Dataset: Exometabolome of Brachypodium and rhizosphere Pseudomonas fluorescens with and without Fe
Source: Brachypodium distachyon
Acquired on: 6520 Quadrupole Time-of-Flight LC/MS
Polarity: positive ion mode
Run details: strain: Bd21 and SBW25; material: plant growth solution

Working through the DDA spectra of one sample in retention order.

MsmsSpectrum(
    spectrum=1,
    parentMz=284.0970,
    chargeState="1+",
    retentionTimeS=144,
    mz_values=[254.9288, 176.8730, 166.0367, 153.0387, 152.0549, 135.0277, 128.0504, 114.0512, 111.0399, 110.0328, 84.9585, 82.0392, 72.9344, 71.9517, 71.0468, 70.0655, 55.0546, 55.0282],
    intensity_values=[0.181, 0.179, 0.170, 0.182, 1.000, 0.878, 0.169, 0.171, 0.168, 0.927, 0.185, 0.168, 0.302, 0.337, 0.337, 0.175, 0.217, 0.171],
    ion=["", "", "C7H6N2O3+•", "C5H5N4O2+", "C5H6N5O+", "C4H7O5+", "", "", "", "", "", "C3H4N3+", "", "", "", "C4H8N+", "C4H7+", "C2H3N2+"]
)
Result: C10H14N5O5+; most likely C10H13N5O5 as [M+H]+. No structure assigned. Class: Purine nucleosides.
Structure candidates for C10H13N5O5 [M+H]+, most likely first: Guanosine, Nc1nc2c(ncn2C2OC(CO)C(O)C2O)c(=O)[nH]1: 32%; N=c1nc(O)c2ncn(C3OC(CO)C3(O)CO)c2[nH]1 (in silico): 3%; not listed: 65%

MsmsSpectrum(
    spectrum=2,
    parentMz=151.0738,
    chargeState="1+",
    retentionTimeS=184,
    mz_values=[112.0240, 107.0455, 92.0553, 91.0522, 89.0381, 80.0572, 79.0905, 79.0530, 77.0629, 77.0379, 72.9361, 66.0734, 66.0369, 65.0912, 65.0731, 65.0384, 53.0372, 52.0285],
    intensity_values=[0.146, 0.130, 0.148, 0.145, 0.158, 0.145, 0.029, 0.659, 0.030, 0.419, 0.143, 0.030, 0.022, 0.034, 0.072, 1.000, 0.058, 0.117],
    ion=["", "", "", "", "C7H5+ loss of C2H6O2", "", "", "C6H7+ loss of C3H4O2", "", "C6H5+ loss of C3H6O2", "", "", "", "", "", "C5H5+ loss of C4H6O2", "C4H5+ loss of C5H6O2", ""]
)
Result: Ion formula C9H11O2+; adduct and structure open.

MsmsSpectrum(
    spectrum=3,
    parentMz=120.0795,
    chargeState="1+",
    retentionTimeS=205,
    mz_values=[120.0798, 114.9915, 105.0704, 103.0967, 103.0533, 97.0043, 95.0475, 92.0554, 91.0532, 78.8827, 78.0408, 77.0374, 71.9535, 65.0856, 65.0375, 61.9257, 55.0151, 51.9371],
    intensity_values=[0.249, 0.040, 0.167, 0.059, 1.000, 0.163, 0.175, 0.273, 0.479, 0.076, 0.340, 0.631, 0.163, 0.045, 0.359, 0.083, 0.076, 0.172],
    ion=["precursor", "", "", "", "C8H7+ loss of NH3", "", "", "", "C7H7+ loss of CH3N", "", "", "C6H5+ loss of C2H5N", "", "", "C5H5+ loss of C3H5N", "", "", ""]
)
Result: Ion formula C8H10N+; adduct and structure open.
